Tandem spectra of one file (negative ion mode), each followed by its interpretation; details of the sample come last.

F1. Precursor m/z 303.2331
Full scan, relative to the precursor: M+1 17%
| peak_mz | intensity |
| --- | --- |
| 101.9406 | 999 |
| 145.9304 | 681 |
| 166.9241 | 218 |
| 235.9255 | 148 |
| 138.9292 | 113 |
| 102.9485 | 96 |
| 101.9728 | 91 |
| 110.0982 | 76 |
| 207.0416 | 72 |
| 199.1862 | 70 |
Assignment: No annotation. Retention time: 12.7 min. Collision energy 35.

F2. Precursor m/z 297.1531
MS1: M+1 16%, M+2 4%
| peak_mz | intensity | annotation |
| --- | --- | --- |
| 297.1527 | 999 | precursor |
| 183.0118 | 599 | C8H7O3S- |
| 184.0197 | 97 | C8H8O3S-• |
| 79.9570 | 29 |  |
| 170.0039 | 22 |  |
| 197.0277 | 19 |  |
| 198.0353 | 17 |  |
| 96.9598 | 12 |  |
| 62.9638 | 7 |  |
Assignment: Ion formula C16H25O3S-; adduct and structure open. Likely class: Benzene and substituted derivatives. Retention time: 11.9 min. Collision energy 35.

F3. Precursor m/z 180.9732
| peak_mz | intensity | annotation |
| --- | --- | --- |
| 112.9853 | 999 | C2F3O2- |
| 92.9935 | 624 |  |
| 136.9834 | 403 | C2HF3NaO2- |
| 92.9198 | 300 |  |
| 90.9042 | 95 |  |
| 179.1617 | 75 |  |
| 63.0499 | 73 |  |
| 115.0676 | 69 |  |
| 141.9486 | 67 |  |
| 96.1273 | 67 |  |
Assignment: Ion formula C3HF3NaO4-; adduct and structure open. Another ion of the same compound would help confirm this. Retention time: 13.2 min. Collision energy 35.

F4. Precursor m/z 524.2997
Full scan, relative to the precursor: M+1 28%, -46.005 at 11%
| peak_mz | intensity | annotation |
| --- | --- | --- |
| 152.9955 | 999 | C3H6O5P- |
| 78.9587 | 340 | O3P- |
| 437.2663 | 215 | C21H42O7P- |
| 174.9559 | 67 |  |
| 524.2988 | 56 | precursor |
| 335.7774 | 29 |  |
| 146.9609 | 29 |  |
| 185.9086 | 28 |  |
| 77.9246 | 26 |  |
| 146.8480 | 23 |  |
Assignment: Ion formula C24H47NO9P-; adduct and structure open. Likely class: Glycerophospholipids. Retention time: 12.2 min. Collision energy 35.

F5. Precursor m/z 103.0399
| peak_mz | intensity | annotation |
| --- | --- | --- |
| 59.0136 | 999 | C2H3O2- |
| 57.0343 | 700 | C3H5O- |
| 103.0396 | 433 | precursor |
| 74.0771 | 407 |  |
| 55.0357 | 380 |  |
Assignment: Ion formula C4H7O3-; adduct and structure open. Retention time: 13.7 min. Collision energy 35.

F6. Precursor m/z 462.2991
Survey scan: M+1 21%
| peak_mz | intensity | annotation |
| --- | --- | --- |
| 78.9587 | 999 | O3P- |
| 462.2990 | 673 | precursor |
| 196.0377 | 367 | C5H11NO5P- |
| 140.0114 | 284 | C2H7NO4P- |
| 265.2539 | 113 | C18H33O- |
| 174.9557 | 109 |  |
| 146.9608 | 60 |  |
| 152.9955 | 44 | C3H6O5P- |
| 326.1877 | 39 |  |
| 122.0009 | 36 |  |
Assignment: Ion formula C23H45NO6P-; adduct and structure open. Retention time: 11.9 min. Collision energy 35.

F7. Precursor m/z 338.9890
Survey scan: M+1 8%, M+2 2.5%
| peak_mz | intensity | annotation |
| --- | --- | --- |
| 96.9693 | 999 | H2O4P- |
| 78.9587 | 633 | O3P- |
| 241.0113 | 67 | C6H10O8P- |
| 176.9360 | 61 |  |
| 66.0052 | 50 |  |
| 160.0144 | 49 |  |
| 118.9825 | 48 |  |
| 308.9521 | 48 |  |
Assignment: Likely formula C6H14O12P2 ([M-H]-, ion C6H13O12P2-). Likely class: Organooxygen compounds. Retention time: 13.5 min. Collision energy 35.
Candidates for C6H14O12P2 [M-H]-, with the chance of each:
0.30 Fosfructose, O=P(O)(O)OCC1OC(O)(COP(=O)(O)O)C(O)C1O
0.14 1,6-di-O-phosphono-fructose, O=C(COP(=O)(O)O)C(O)C(O)C(O)COP(=O)(O)O
0.13 Fructose 2,6-bisphosphate, O=P(O)(O)OCC1OC(CO)(OP(=O)(O)O)C(O)C1O
0.43 none of these

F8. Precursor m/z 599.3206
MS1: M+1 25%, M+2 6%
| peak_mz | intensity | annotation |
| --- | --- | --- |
| 283.2641 | 999 | C18H35O2- |
| 152.9955 | 935 | C3H6O5P- |
| 241.0116 | 493 | C6H10O8P- |
| 78.9587 | 453 | O3P- |
| 599.3198 | 433 | precursor |
| 61.9880 | 360 |  |
| 315.0485 | 207 | C9H16O10P- |
| 96.9693 | 99 | H2O4P- |
| 174.9559 | 85 |  |
| 223.0015 | 70 | C6H8O7P- |
Assignment: lysophosphatidylinositol; LPI 18:0; C27H53O12P; [M-H]-. Retention time: 12.0 min. Collision energy 35.

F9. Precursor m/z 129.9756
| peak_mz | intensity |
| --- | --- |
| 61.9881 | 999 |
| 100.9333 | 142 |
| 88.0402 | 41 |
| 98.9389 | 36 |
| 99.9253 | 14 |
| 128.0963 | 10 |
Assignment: Unassigned. Retention time: 12.3 min. Collision energy 35.

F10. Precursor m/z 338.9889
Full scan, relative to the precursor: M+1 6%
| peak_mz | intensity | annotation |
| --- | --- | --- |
| 96.9693 | 999 | H2O4P- |
| 78.9587 | 489 | O3P- |
| 241.0111 | 60 | C6H10O8P- |
| 86.1017 | 56 |  |
| 132.9595 | 56 |  |
| 118.8360 | 53 |  |
| 59.9879 | 51 |  |
| 101.1348 | 48 |  |
| 299.2783 | 48 |  |
Assignment: Likely formula C6H14O12P2 ([M-H]-, ion C6H13O12P2-). Likely class: Organooxygen compounds. Retention time: 13.3 min. Collision energy 35.
Candidates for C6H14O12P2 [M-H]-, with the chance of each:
0.30 Fosfructose, O=P(O)(O)OCC1OC(O)(COP(=O)(O)O)C(O)C1O
0.14 1,6-di-O-phosphono-fructose, O=C(COP(=O)(O)O)C(O)C(O)C(O)COP(=O)(O)O
0.13 Fructose 2,6-bisphosphate, O=P(O)(O)OCC1OC(CO)(OP(=O)(O)O)C(O)C1O
0.43 none of these

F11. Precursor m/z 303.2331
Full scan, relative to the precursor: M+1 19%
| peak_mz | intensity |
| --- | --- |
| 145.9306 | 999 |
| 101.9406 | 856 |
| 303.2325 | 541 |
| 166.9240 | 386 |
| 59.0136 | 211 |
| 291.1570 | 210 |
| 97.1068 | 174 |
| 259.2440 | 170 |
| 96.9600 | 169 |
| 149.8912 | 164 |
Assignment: Unassigned. Retention time: 12.4 min. Collision energy 35.

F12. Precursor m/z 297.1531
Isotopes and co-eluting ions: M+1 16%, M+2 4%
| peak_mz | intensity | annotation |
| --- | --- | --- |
| 297.1528 | 999 | precursor |
| 183.0119 | 632 | C8H7O3S- |
| 184.0198 | 114 | C8H8O3S-• |
| 79.9571 | 79 |  |
| 96.9597 | 58 |  |
| 197.0268 | 24 |  |
| 183.7997 | 23 |  |
| 54.9949 | 22 |  |
| 55.9077 | 22 |  |
Assignment: Likely formula C16H26O3S ([M-H]-, ion C16H25O3S-). Likely class: Benzene and substituted derivatives. Retention time: 12.1 min. Collision energy 35.
Candidates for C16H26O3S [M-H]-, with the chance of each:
0.18 4-decan-3-ylbenzenesulfonic acid, CCCCCCCC(CC)c1ccc(S(=O)(=O)O)cc1
0.07 4-decan-2-ylbenzenesulfonic acid, CCCCCCCCC(C)c1ccc(S(=O)(=O)O)cc1
0.05 4-decylbenzenesulfonic acid, CCCCCCCCCCc1ccc(S(=O)(=O)O)cc1
0.04 4-decan-5-ylbenzenesulfonic acid, CCCCCC(CCCC)c1ccc(S(=O)(=O)O)cc1
0.04 C10-LAS, CCCCCCC(CCC)c1ccc(S(=O)(=O)O)cc1
0.62 none of these

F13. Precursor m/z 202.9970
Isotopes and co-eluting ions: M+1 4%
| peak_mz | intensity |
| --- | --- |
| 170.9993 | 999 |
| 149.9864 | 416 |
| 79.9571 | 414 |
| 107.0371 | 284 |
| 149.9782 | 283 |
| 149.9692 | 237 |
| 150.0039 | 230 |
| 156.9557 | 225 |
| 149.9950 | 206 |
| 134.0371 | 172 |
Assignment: Not annotated. Retention time: 12.2 min. Collision energy 35.

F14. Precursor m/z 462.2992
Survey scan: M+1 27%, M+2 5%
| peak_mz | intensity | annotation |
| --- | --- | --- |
| 78.9587 | 999 | O3P- |
| 462.2996 | 458 | precursor |
| 196.0378 | 379 | C5H11NO5P- |
| 174.9563 | 272 |  |
| 140.0116 | 218 | C2H7NO4P- |
| 146.9606 | 104 |  |
| 265.2541 | 68 | C18H33O- |
| 326.1860 | 62 |  |
| 419.3750 | 57 |  |
| 233.1494 | 56 |  |
Assignment: Ion formula C23H45NO6P-; adduct and structure open. Likely class: Glycerophospholipids. Retention time: 12.0 min. Collision energy 35.

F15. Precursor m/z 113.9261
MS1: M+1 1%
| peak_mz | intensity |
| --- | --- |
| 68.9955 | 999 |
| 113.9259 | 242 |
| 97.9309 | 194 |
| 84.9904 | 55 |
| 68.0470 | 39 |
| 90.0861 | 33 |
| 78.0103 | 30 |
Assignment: Unassigned. Retention time: 12.0 min. Collision energy 35.

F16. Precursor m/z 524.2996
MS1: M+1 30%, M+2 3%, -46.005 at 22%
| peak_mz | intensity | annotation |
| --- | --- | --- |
| 152.9955 | 999 | C3H6O5P- |
| 78.9588 | 321 | O3P- |
| 437.2672 | 258 | C21H42O7P- |
| 524.2990 | 82 | precursor |
| 174.9556 | 39 |  |
| 96.9693 | 31 |  |
| 171.0063 | 28 | C3H8O6P- |
| 283.2640 | 22 | C18H35O2- |
| 150.9797 | 14 |  |
| 304.9137 | 11 |  |
Assignment: C24H48NO9P, seen as [M-H]-: LPS 18:0. Belongs to lysophosphatidylserine. Retention time: 12.0 min. Collision energy 35.

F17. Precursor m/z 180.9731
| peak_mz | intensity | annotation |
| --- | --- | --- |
| 112.9853 | 999 | C2F3O2- |
| 136.8718 | 777 |  |
| 92.9935 | 764 |  |
| 136.9833 | 628 | C2HF3NaO2- |
| 92.9197 | 105 |  |
| 180.9733 | 93 | precursor |
| 149.0243 | 88 |  |
| 149.9798 | 85 |  |
| 149.9882 | 77 |  |
| 149.9703 | 62 |  |
Assignment: Ion formula C3HF3NaO4-; adduct and structure open. Likely class: Carboxylic acids and derivatives. Another ion of the same compound would help confirm this. Retention time: 11.9 min. Collision energy 35.

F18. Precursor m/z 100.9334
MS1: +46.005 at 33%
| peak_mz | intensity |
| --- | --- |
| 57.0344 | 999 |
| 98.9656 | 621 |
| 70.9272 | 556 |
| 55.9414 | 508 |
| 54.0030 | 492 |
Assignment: Unknown. Retention time: 13.4 min. Collision energy 35.

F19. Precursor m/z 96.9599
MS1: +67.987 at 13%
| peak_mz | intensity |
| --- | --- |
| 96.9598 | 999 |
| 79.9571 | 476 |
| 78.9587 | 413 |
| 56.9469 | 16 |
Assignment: Ion formula HO4S-; adduct and structure open. Possibly formed in the source. Retention time: 12.3 min. Collision energy 35.

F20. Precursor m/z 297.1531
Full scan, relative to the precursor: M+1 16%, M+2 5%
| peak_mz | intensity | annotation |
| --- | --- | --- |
| 297.1528 | 999 | precursor |
| 183.0119 | 602 | C8H7O3S- |
| 184.0199 | 96 | C8H8O3S-• |
| 96.9599 | 27 |  |
| 197.0277 | 26 | C9H9O3S- |
| 79.9571 | 25 |  |
| 170.0041 | 20 |  |
| 166.9238 | 12 |  |
| 107.0300 | 10 |  |
| 201.0797 | 10 |  |
Assignment: Ion formula C16H25O3S-; adduct and structure open. Likely class: Benzene and substituted derivatives. Retention time: 12.0 min. Collision energy 35.

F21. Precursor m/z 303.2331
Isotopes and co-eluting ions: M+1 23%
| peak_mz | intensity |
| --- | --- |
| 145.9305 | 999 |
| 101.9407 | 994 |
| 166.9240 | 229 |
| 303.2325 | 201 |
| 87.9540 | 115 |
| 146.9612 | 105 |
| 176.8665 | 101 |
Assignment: No confident match or formula. Retention time: 12.6 min. Collision energy 35.

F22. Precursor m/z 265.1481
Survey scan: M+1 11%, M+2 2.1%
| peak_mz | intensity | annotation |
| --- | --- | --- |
| 96.9598 | 999 | HO4S- |
| 265.1476 | 404 | precursor |
| 79.9570 | 271 |  |
| 61.9881 | 155 |  |
| 219.8454 | 124 |  |
| 112.9851 | 69 |  |
| 106.9262 | 53 |  |
| 78.9587 | 38 |  |
| 100.9332 | 34 |  |
| 173.8349 | 28 |  |
Assignment: Ion formula C12H25O4S-; adduct and structure open. Retention time: 12.1 min. Collision energy 35.

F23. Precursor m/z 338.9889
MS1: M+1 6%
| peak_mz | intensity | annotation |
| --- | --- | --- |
| 96.9693 | 999 | H2O4P- |
| 78.9588 | 532 | O3P- |
| 241.0121 | 98 | C6H10O8P- |
| 138.9805 | 66 | C2H4O5P- |
| 338.9878 | 63 | precursor |
| 317.1022 | 56 |  |
| 165.0777 | 48 |  |
| 76.9376 | 47 |  |
Assignment: Likely formula C6H14O12P2 ([M-H]-, ion C6H13O12P2-). Likely class: Organooxygen compounds. Retention time: 13.6 min. Collision energy 35.
Candidates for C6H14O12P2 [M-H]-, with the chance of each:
0.30 Fosfructose, O=P(O)(O)OCC1OC(O)(COP(=O)(O)O)C(O)C1O
0.14 1,6-di-O-phosphono-fructose, O=C(COP(=O)(O)O)C(O)C(O)C(O)COP(=O)(O)O
0.13 Fructose 2,6-bisphosphate, O=P(O)(O)OCC1OC(CO)(OP(=O)(O)O)C(O)C1O
0.43 none of these

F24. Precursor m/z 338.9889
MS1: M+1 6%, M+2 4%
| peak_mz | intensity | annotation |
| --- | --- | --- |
| 96.9693 | 999 | H2O4P- |
| 78.9587 | 553 | O3P- |
| 149.9875 | 139 |  |
| 241.0118 | 93 | C6H10O8P- |
| 149.9954 | 86 |  |
| 158.9252 | 75 |  |
| 149.9717 | 73 |  |
| 149.9801 | 71 |  |
| 150.0109 | 71 |  |
| 138.9797 | 71 | C2H4O5P- |
Assignment: Likely formula C6H14O12P2 ([M-H]-, ion C6H13O12P2-). Retention time: 13.3 min. Collision energy 35.
Candidates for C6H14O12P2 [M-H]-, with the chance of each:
0.30 Fosfructose, O=P(O)(O)OCC1OC(O)(COP(=O)(O)O)C(O)C1O
0.14 1,6-di-O-phosphono-fructose, O=C(COP(=O)(O)O)C(O)C(O)C(O)COP(=O)(O)O
0.13 Fructose 2,6-bisphosphate, O=P(O)(O)OCC1OC(CO)(OP(=O)(O)O)C(O)C1O
0.43 none of these

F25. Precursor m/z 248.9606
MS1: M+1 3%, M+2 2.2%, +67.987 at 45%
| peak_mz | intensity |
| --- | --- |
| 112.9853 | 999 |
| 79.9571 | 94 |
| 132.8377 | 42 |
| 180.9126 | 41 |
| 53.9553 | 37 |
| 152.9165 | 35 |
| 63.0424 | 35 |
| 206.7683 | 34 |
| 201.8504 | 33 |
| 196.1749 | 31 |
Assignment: Unknown. Retention time: 12.1 min. Collision energy 35.

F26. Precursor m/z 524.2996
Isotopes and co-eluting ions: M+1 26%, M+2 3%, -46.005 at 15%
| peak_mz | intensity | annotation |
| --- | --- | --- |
| 152.9955 | 999 | C3H6O5P- |
| 78.9587 | 339 | O3P- |
| 437.2669 | 272 | C21H42O7P- |
| 524.3006 | 67 | precursor |
| 174.9558 | 50 |  |
| 96.9693 | 27 |  |
| 283.2643 | 27 | C18H35O2- |
| 304.9137 | 23 |  |
| 171.0059 | 22 | C3H8O6P- |
| 153.9984 | 15 |  |
Assignment: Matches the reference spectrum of LPS 18:0: C24H48NO9P, ion [M-H]-. The spectrum gives chain length, not branching or attachment site. Retention time: 12.1 min. Collision energy 35.

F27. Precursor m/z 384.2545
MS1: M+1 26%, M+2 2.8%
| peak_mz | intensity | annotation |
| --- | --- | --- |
| 340.2643 | 999 | C23H34NO- |
| 384.2540 | 571 | precursor |
| 157.0529 | 326 | C10H7NO-• |
| 112.9853 | 283 |  |
| 350.0667 | 32 |  |
| 250.7214 | 29 |  |
| 166.8774 | 28 |  |
| 176.1256 | 27 |  |
| 77.8971 | 25 |  |
Assignment: Likely formula C24H35NO3 ([M-H]-, ion C24H34NO3-). Retention time: 12.0 min. Collision energy 35.

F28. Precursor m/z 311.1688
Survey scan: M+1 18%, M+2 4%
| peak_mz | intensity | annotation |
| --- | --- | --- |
| 311.1685 | 999 | precursor |
| 183.0119 | 532 | C8H7O3S- |
| 174.9558 | 248 |  |
| 146.9609 | 177 |  |
| 184.0198 | 77 | C8H8O3S-• |
| 118.9659 | 32 |  |
| 197.0276 | 23 | C9H9O3S- |
| 170.0041 | 14 |  |
| 119.0499 | 13 |  |
| 79.9571 | 12 |  |
Assignment: Ion formula C17H27O3S-; adduct and structure open. Retention time: 12.0 min. Collision energy 35.

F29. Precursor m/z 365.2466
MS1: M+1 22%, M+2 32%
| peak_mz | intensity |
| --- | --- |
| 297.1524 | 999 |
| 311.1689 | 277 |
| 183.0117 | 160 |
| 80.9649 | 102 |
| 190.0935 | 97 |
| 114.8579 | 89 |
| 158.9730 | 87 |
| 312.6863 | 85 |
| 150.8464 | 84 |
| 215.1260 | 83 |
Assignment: Not annotated. Retention time: 12.0 min. Collision energy 35.

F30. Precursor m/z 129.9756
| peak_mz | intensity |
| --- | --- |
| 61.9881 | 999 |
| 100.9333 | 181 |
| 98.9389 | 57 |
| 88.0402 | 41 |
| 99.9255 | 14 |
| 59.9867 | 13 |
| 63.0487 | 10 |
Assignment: No confident match or formula. Retention time: 12.1 min. Collision energy 35.

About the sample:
Sample origin: Homo sapiens
MS platform: Thermo Fusion Tribrid Orbitrap
Sample: clinical group: ulcerative colitis; material: colon biopsy; treatment: after FMT-AID; factor: Post-FMT; chromatography: Reversed phase; ACQUITY UPLC CSH C18 (100 x 1 mm, 1.7 um); sample source: Biopsy
Data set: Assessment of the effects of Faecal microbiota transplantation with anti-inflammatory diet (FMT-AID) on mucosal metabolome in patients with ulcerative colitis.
